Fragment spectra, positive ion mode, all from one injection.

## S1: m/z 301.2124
{"mz": [56.0503, 60.0452, 67.0549, 81.0705, 84.0814, 85.0653, 126.0916, 128.0707, 130.0864, 130.1228, 196.1697, 241.1915, 259.2011, 301.2119], "intensity": [0.03, 0.03, 0.05, 0.04, 0.94, 0.04, 0.05, 0.03, 0.22, 0.03, 0.45, 0.09, 0.07, 1.00], "ion": ["", "C2H6NO+", "C5H7+", "C6H9+", "C5H10N+", "C5H9O+", "C7H12NO+", "", "C6H12NO2+", "C7H16NO+", "C12H22NO+", "C13H25N2O2+ (loss of C2H4O2)", "", "C15H29N2O4+ (precursor)"]}
Result: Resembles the [M+H]+ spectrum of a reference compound (CCCCCCNCCCCC(NC(C)=O)C(=O)O, m/z 273.2173); the precursor differs by +CO. (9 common, 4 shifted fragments) Ion C15H29N2O4+, neutral C15H28N2O4. Treat the relationship as a lead only. RT 4.9 min.

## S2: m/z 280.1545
{"mz": [57.0342, 60.0816, 85.0290, 91.0550, 150.0266, 167.8301, 170.9806, 221.0811, 280.1542], "intensity": [0.02, 0.17, 1.00, 0.06, 0.02, 0.02, 0.02, 0.05, 0.42], "ion": ["", "C3H10N+", "C4H5O2+", "C7H7+", "", "", "", "C12H13O4+ (loss of C3H9N)", "C15H22NO4+ (precursor)"]}
Result: Composition C15H22NO4+; not identified further. Class: Fatty Acyls. (p = 1.00). RT 4.9 min.

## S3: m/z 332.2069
{"mz": [55.0550, 60.0816, 67.0549, 79.0551, 83.0861, 84.0813, 85.0290, 97.1016, 125.0963, 144.1030, 171.1015, 189.1121, 273.1326, 332.2066], "intensity": [0.14, 0.27, 0.04, 0.04, 0.04, 0.04, 1.00, 0.18, 0.16, 0.03, 0.04, 0.26, 0.04, 0.68], "ion": ["C4H7+", "C3H10N+", "", "C6H7+", "C6H11+", "C5H10N+", "C4H5O2+", "C7H13+", "C8H13O+", "", "C9H15O3+", "C9H17O4+", "", "C16H30NO6+ (precursor)"]}
Result: [M+H]+ of CAR 9:1;O2, C16H29NO6 (rule-based lipid annotation). RT 5.0 min.

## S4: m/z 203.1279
{"mz": [57.0343, 67.0550, 69.0706, 71.0499, 79.0549, 81.0706, 93.0704, 97.0653, 105.0704, 107.0859, 121.1014, 131.0858, 149.0962, 167.1068], "intensity": [0.37, 0.21, 0.17, 0.33, 0.49, 0.17, 0.41, 0.20, 0.15, 1.00, 0.45, 0.12, 0.56, 0.31], "ion": ["C3H5O+", "C5H7+", "C5H9+", "C4H7O+", "C6H7+", "C6H9+", "C7H9+", "C6H9O+", "C8H9+ (loss of C2H10O4)", "C8H11+ (loss of C2H8O4)", "C9H13+ (loss of CH6O4)", "C10H11+ (loss of H8O4)", "C10H13O+ (loss of 3 H2O)", "C10H15O2+ (loss of 2 H2O)"]}
Result: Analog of Decarestrictine D (CC1CC(O)C=CC(O)C(O)CC(=O)O1); mass difference -13.9793, +H2 -O. (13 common, 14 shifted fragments) Ion C10H19O4+, neutral C10H18O4. The scaffold is a hypothesis. RT 5.1 min.

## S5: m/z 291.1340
{"mz": [57.0343, 127.1377, 144.0807, 159.0675, 160.0759, 164.0375, 172.0758, 189.1025, 192.0891, 200.0707, 244.0968, 255.1124, 256.0968, 273.1236], "intensity": [0.14, 0.03, 0.05, 0.18, 0.12, 0.04, 0.19, 0.08, 0.05, 0.09, 1.00, 0.06, 0.05, 0.12], "ion": ["C3H5O+", "", "C10H10N+", "", "C10H10NO+", "", "C11H10NO+", "C11H13N2O+", "", "C12H10NO2+ (loss of C3H9NO2)", "C14H14NO3+ (loss of CH5NO)", "", "C15H14NO3+ (loss of H2O + NH3)", "C15H17N2O3+ (loss of H2O)"]}
Result: C15H19N2O4+; most likely C15H18N2O4 as [M+H]+. No structure assigned. Class: Indoles and derivatives. (p = 0.98). RT 4.9 min.

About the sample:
Organism or sample type: Mus musculus
Instrument: Q Exactive
Preparation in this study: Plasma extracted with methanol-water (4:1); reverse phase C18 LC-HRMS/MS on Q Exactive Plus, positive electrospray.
Treatment: prebiotic
Strain: C57Bl/6j
Material: blood plasma
Method: C18 positive, Q Exactive Plus
Health: healthy
Extract: methanol-water (4:1)
Study: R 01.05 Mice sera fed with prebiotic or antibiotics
Keywords: C57Bl/6, Mice, plasma
MassIVE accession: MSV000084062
